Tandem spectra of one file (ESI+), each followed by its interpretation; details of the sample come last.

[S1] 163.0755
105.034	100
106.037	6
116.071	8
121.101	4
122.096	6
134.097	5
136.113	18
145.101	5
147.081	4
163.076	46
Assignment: Likely formula C10H10O2 ([M+H]+, ion C10H11O2+). Observed at 229 s.
Assigned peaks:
- 105.034 C7H5O+
- 163.076 precursor
Structure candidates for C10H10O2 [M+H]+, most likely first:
- 39% Benzoylacetone, CC(=O)CC(=O)c1ccccc1
- 12% 1-(7-methoxycyclohepta-1,3,4,6-tetraen-1-yl)ethanone, COC1=CC=C=CC=C1C(C)=O
- 11% oxetan-2-yl(phenyl)methanone, O=C(c1ccccc1)C1CCO1
- 8% Allyl benzoate, C=CCOC(=O)c1ccccc1
- 30% something else

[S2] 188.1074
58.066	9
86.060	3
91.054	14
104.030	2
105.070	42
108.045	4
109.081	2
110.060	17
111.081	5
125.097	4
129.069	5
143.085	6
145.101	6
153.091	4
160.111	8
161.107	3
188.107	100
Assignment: Composition C12H14NO+; not identified further. Observed at 213 s.
Assigned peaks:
- 58.066 C3H8N+
- 86.060 C4H8NO+
- 91.054 C7H7+
- 105.070 C8H9+
- 108.045 C6H6NO+
- 110.060 C6H8NO+
- 111.081 C7H11O+
- 129.069 C10H9+
- 143.085 C11H11+
- 145.101 C11H13+
- 188.107 precursor

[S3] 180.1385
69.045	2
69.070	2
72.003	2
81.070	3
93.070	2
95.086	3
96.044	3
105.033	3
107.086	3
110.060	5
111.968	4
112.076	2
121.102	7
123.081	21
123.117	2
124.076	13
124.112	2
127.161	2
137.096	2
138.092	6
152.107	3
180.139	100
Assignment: Composition C11H18NO+; not identified further. Observed at 236 s.
Assigned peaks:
- 69.070 C5H9+
- 81.070 C6H9+
- 93.070 C7H9+
- 95.086 C7H11+
- 96.044 C5H6NO+
- 107.086 C8H11+
- 110.060 C6H8NO+
- 112.076 C6H10NO+
- 121.102 C9H13+
- 123.081 C8H11O+
- 123.117 C9H15+
- 124.076 C7H10NO+
- 124.112 C8H14N+
- 137.096 C9H13O+
- 138.092 C8H12NO+
- 152.107 C9H14NO+
- 180.139 precursor

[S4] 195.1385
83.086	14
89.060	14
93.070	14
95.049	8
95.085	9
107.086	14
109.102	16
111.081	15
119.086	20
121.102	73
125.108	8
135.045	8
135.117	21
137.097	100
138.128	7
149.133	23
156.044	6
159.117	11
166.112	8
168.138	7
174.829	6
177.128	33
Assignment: Composition C12H19O2+; not identified further. Observed at 223 s.
Assigned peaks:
- 83.086 C6H11+
- 93.070 C7H9+
- 95.049 C6H7O+
- 95.085 C7H11+
- 107.086 C8H11+
- 109.102 C8H13+
- 111.081 C7H11O+
- 119.086 C9H11+
- 121.102 C9H13+
- 135.117 C10H15+
- 137.097 C9H13O+
- 149.133 C11H17+
- 159.117 C12H15+
- 177.128 C12H17O+

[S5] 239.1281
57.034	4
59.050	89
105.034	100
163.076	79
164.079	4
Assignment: Likely formula C13H18O4 ([M+H]+, ion C13H19O4+). Observed at 241 s.
Assigned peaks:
- 57.034 C3H5O+
- 59.050 C3H7O+
- 105.034 C7H5O+
- 163.076 C10H11O2+
Structure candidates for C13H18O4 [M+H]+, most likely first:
- 14% 2-[2-(2-methoxyethoxy)ethoxy]-1-phenylethanone, COCCOCCOCC(=O)c1ccccc1
- 9% 1-(2-hydroxypropoxy)propan-2-yl benzoate, CC(O)COCC(C)OC(=O)c1ccccc1
- 77% something else

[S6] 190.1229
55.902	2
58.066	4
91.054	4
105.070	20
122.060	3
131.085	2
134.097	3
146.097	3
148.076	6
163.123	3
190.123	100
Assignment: Composition C12H16NO+; not identified further. Observed at 215 s.
Assigned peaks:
- 58.066 C3H8N+
- 91.054 C7H7+
- 105.070 C8H9+
- 122.060 C7H8NO+
- 131.085 C10H11+
- 134.097 C9H12N+
- 146.097 C10H12N+
- 148.076 C9H10NO+
- 190.123 precursor

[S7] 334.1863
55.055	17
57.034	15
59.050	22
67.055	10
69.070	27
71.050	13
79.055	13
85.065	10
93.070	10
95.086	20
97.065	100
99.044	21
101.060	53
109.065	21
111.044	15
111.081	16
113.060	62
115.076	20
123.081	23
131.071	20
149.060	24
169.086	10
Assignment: Composition C15H28NO7+; not identified further. Observed at 231 s.
Assigned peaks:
- 55.055 C4H7+
- 57.034 C3H5O+
- 59.050 C3H7O+
- 67.055 C5H7+
- 69.070 C5H9+
- 71.050 C4H7O+
- 79.055 C6H7+
- 85.065 C5H9O+
- 93.070 C7H9+
- 95.086 C7H11+
- 97.065 C6H9O+
- 99.044 C5H7O2+
- 101.060 C5H9O2+
- 109.065 C7H9O+
- 111.044 C6H7O2+
- 111.081 C7H11O+
- 113.060 C6H9O2+
- 115.076 C6H11O2+
- 123.081 C8H11O+
- 131.071 C6H11O3+
- 149.060 C9H9O2+
- 169.086 C9H13O3+

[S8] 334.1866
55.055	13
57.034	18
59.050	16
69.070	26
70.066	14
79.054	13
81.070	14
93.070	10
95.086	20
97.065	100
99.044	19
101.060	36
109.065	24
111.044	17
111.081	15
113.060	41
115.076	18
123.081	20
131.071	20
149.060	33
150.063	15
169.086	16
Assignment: Likely formula C15H24O7 ([M+NH4]+, ion C15H28NO7+). Observed at 224 s.
Assigned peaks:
- 55.055 C4H7+
- 57.034 C3H5O+
- 59.050 C3H7O+
- 69.070 C5H9+
- 79.054 C6H7+
- 81.070 C6H9+
- 93.070 C7H9+
- 95.086 C7H11+
- 97.065 C6H9O+
- 99.044 C5H7O2+
- 101.060 C5H9O2+
- 109.065 C7H9O+
- 111.044 C6H7O2+
- 111.081 C7H11O+
- 113.060 C6H9O2+
- 115.076 C6H11O2+
- 123.081 C8H11O+
- 131.071 C6H11O3+
- 149.060 C9H9O2+
- 169.086 C9H13O3+
Structure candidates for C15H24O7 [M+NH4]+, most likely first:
- 11% CC1(C)OCC(C2OC(C)(C)OC2C2OC(C)(C)OC2=O)O1
- 89% something else

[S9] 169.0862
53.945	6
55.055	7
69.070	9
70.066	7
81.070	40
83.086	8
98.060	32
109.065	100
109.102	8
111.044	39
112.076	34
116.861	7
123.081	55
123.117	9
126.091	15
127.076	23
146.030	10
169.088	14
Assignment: Likely formula C9H12O3 ([M+H]+, ion C9H13O3+). Observed at 217 s.
Assigned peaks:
- 55.055 C4H7+
- 69.070 C5H9+
- 81.070 C6H9+
- 83.086 C6H11+
- 109.065 C7H9O+
- 111.044 C6H7O2+
- 123.081 C8H11O+
- 127.076 C7H11O2+
- 169.088 precursor
Structure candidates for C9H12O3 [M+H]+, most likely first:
- 40% 3-methyl-2-(3-oxobutyl)-2H-furan-5-one, CC(=O)CCC1OC(=O)C=C1C
- 10% 3,5-dimethyl-5-(2-oxopropyl)furan-2-one, CC(=O)CC1(C)C=C(C)C(=O)O1
- 5% CC(=O)CCC1=C(C)COC1=O (in silico)
- 45% something else

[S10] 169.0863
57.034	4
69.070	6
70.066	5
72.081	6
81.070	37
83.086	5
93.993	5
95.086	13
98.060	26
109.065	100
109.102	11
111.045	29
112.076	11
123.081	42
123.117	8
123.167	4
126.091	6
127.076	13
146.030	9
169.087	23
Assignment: Composition C9H13O3+; not identified further. Observed at 211 s.
Assigned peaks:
- 57.034 C3H5O+
- 69.070 C5H9+
- 81.070 C6H9+
- 83.086 C6H11+
- 95.086 C7H11+
- 109.065 C7H9O+
- 111.045 C6H7O2+
- 123.081 C8H11O+
- 127.076 C7H11O2+
- 169.087 precursor

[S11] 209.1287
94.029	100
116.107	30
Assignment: Composition C11H17N2O2+; not identified further. Observed at 235 s.
Assigned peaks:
- 94.029 C5H4NO+
- 116.107 C6H14NO+

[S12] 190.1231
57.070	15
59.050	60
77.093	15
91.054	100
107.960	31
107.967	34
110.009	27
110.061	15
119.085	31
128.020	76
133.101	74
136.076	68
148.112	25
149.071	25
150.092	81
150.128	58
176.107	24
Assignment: Composition C12H16NO+; not identified further. Observed at 229 s.
Assigned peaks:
- 57.070 C4H9+
- 59.050 C3H7O+
- 91.054 C7H7+
- 110.061 C6H8NO+
- 119.085 C9H11+
- 133.101 C10H13+
- 136.076 C8H10NO+
- 148.112 C10H14N+
- 150.092 C9H12NO+
- 176.107 C11H14NO+

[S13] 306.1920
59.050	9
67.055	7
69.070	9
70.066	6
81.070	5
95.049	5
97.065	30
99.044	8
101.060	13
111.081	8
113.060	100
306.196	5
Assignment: Likely formula C14H24O6 ([M+NH4]+, ion C14H28NO6+). Observed at 215 s.
Assigned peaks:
- 59.050 C3H7O+
- 67.055 C5H7+
- 69.070 C5H9+
- 81.070 C6H9+
- 95.049 C6H7O+
- 97.065 C6H9O+
- 99.044 C5H7O2+
- 101.060 C5H9O2+
- 111.081 C7H11O+
- 113.060 C6H9O2+

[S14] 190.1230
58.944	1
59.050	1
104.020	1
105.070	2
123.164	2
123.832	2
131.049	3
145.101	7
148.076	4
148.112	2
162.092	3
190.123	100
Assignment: Composition C12H16NO+; not identified further. Observed at 234 s.
Assigned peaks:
- 59.050 C3H7O+
- 105.070 C8H9+
- 131.049 C9H7O+
- 145.101 C11H13+
- 148.076 C9H10NO+
- 148.112 C10H14N+
- 162.092 C10H12NO+
- 190.123 precursor
Structure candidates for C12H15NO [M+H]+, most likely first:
- 29% 3-(4-propan-2-ylphenyl)prop-2-enamide, CC(C)c1ccc(C=CC(N)=O)cc1
- 71% something else

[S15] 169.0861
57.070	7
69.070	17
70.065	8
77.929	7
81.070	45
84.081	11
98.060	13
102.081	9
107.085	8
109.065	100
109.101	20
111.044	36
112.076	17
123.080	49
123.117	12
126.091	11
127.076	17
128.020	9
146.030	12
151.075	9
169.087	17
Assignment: Level 4: C9H13O3+. Observed at 228 s.
Assigned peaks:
- 57.070 C4H9+
- 69.070 C5H9+
- 81.070 C6H9+
- 107.085 C8H11+
- 109.065 C7H9O+
- 111.044 C6H7O2+
- 123.080 C8H11O+
- 127.076 C7H11O2+
- 151.075 C9H11O2+
- 169.087 precursor

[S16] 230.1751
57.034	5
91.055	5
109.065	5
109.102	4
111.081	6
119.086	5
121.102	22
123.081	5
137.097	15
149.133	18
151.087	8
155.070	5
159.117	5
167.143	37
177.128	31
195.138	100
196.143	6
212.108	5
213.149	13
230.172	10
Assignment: Likely formula C12H20O3 ([M+NH4]+, ion C12H24NO3+). Observed at 227 s.
Assigned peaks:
- 57.034 C3H5O+
- 91.055 C7H7+
- 109.065 C7H9O+
- 109.102 C8H13+
- 111.081 C7H11O+
- 119.086 C9H11+
- 121.102 C9H13+
- 123.081 C8H11O+
- 137.097 C9H13O+
- 149.133 C11H17+
- 159.117 C12H15+
- 167.143 C11H19O+
- 177.128 C12H17O+
- 195.138 C12H19O2+
- 213.149 C12H21O3+

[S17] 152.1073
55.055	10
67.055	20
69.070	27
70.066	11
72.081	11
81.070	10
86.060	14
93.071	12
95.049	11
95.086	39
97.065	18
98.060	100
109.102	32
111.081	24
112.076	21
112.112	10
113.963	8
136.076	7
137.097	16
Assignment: Composition C9H14NO+; not identified further. Observed at 211 s.
Assigned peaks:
- 55.055 C4H7+
- 67.055 C5H7+
- 69.070 C5H9+
- 70.066 C4H8N+
- 72.081 C4H10N+
- 81.070 C6H9+
- 86.060 C4H8NO+
- 93.071 C7H9+
- 95.049 C6H7O+
- 95.086 C7H11+
- 97.065 C6H9O+
- 98.060 C5H8NO+
- 109.102 C8H13+
- 111.081 C7H11O+
- 112.076 C6H10NO+
- 136.076 C8H10NO+

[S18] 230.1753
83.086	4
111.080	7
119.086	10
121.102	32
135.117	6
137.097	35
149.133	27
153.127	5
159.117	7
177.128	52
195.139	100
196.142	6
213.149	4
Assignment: Likely formula C12H20O3 ([M+NH4]+, ion C12H24NO3+). Class: Lactones. Observed at 222 s.
Assigned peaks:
- 83.086 C6H11+
- 111.080 C7H11O+
- 119.086 C9H11+
- 121.102 C9H13+
- 135.117 C10H15+
- 137.097 C9H13O+
- 149.133 C11H17+
- 153.127 C10H17O+
- 159.117 C12H15+
- 177.128 C12H17O+
- 195.139 C12H19O2+
- 213.149 C12H21O3+

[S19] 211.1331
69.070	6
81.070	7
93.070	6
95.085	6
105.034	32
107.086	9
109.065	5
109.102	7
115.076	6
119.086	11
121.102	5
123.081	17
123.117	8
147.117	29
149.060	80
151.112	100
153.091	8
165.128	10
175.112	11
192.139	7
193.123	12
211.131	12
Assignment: Composition C12H19O3+; not identified further. Observed at 224 s.
Assigned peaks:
- 69.070 C5H9+
- 81.070 C6H9+
- 93.070 C7H9+
- 95.085 C7H11+
- 105.034 C7H5O+
- 107.086 C8H11+
- 109.065 C7H9O+
- 109.102 C8H13+
- 115.076 C6H11O2+
- 119.086 C9H11+
- 121.102 C9H13+
- 123.081 C8H11O+
- 123.117 C9H15+
- 147.117 C11H15+
- 149.060 C9H9O2+
- 151.112 C10H15O+
- 153.091 C9H13O2+
- 165.128 C11H17O+
- 175.112 C12H15O+
- 193.123 C12H17O2+
- 211.131 precursor

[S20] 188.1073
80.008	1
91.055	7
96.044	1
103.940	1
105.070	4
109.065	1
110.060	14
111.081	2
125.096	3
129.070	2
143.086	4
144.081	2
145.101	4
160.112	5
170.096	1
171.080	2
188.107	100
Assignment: Composition C12H14NO+; not identified further. Observed at 213 s.
Assigned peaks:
- 91.055 C7H7+
- 96.044 C5H6NO+
- 105.070 C8H9+
- 109.065 C7H9O+
- 110.060 C6H8NO+
- 111.081 C7H11O+
- 129.070 C10H9+
- 143.086 C11H11+
- 144.081 C10H10N+
- 145.101 C11H13+
- 160.112 C11H14N+
- 170.096 C12H12N+
- 171.080 C12H11O+
- 188.107 precursor

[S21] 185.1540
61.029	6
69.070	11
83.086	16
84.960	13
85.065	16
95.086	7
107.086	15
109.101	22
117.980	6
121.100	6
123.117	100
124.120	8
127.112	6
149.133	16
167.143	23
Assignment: Likely formula C11H20O2 ([M+H]+, ion C11H21O2+). Observed at 236 s.
Assigned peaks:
- 61.029 C2H5O2+
- 69.070 C5H9+
- 83.086 C6H11+
- 85.065 C5H9O+
- 95.086 C7H11+
- 107.086 C8H11+
- 109.101 C8H13+
- 123.117 C9H15+
- 127.112 C8H15O+
- 149.133 C11H17+
- 167.143 C11H19O+
Structure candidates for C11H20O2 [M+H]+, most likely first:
- 10% undecane-2,9-dione, CCC(=O)CCCCCCC(C)=O
- 4% CCC(=O)C1(C)CC(O)CC1(C)C
- 86% something else

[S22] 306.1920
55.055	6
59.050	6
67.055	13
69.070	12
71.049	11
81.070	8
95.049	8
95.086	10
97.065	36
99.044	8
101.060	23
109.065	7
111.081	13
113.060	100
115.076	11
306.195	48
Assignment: Likely formula C14H24O6 ([M+NH4]+, ion C14H28NO6+). Observed at 241 s.
Assigned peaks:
- 55.055 C4H7+
- 59.050 C3H7O+
- 67.055 C5H7+
- 69.070 C5H9+
- 71.049 C4H7O+
- 81.070 C6H9+
- 95.049 C6H7O+
- 95.086 C7H11+
- 97.065 C6H9O+
- 99.044 C5H7O2+
- 101.060 C5H9O2+
- 109.065 C7H9O+
- 111.081 C7H11O+
- 113.060 C6H9O2+
- 115.076 C6H11O2+
- 306.195 precursor

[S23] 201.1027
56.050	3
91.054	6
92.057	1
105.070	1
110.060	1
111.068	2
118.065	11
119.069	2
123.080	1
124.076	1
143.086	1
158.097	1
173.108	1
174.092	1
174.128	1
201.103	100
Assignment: Likely formula C12H12N2O ([M+H]+, ion C12H13N2O+). Observed at 227 s.
Assigned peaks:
- 56.050 C3H6N+
- 91.054 C7H7+
- 105.070 C8H9+
- 110.060 C6H8NO+
- 118.065 C8H8N+
- 123.080 C8H11O+
- 124.076 C7H10NO+
- 143.086 C11H11+
- 158.097 C11H12N+
- 173.108 C11H13N2+
- 174.092 C11H12NO+
- 201.103 precursor
Structure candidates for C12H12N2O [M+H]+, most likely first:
- 38% 4-benzylidene-2-ethyl-1H-imidazol-5-one, CCC1=NC(=Cc2ccccc2)C(=O)N1
- 62% something else

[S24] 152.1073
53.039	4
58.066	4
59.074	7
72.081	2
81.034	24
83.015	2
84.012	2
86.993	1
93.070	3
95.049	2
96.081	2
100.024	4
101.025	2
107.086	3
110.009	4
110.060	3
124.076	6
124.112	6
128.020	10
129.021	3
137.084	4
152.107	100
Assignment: Composition C9H14NO+; not identified further. Observed at 211 s.
Assigned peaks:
- 53.039 C4H5+
- 58.066 C3H8N+
- 72.081 C4H10N+
- 81.034 C5H5O+
- 93.070 C7H9+
- 95.049 C6H7O+
- 96.081 C6H10N+
- 107.086 C8H11+
- 110.060 C6H8NO+
- 124.076 C7H10NO+
- 124.112 C8H14N+
- 137.084 C8H11NO+•
- 152.107 precursor

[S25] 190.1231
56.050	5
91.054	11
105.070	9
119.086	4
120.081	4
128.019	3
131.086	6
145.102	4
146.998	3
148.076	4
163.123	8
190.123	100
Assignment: Composition C12H16NO+; not identified further. Observed at 217 s.
Assigned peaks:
- 56.050 C3H6N+
- 91.054 C7H7+
- 105.070 C8H9+
- 119.086 C9H11+
- 120.081 C8H10N+
- 131.086 C10H11+
- 145.102 C11H13+
- 148.076 C9H10NO+
- 190.123 precursor

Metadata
Species: Homo sapiens
Instrument: Q Exactive
Material: tooth crown (enamel and dentin)
Treatment: hydrogen peroxide bleaching
Method: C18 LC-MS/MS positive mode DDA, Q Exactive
Study: phase 3 300 human teeth samples
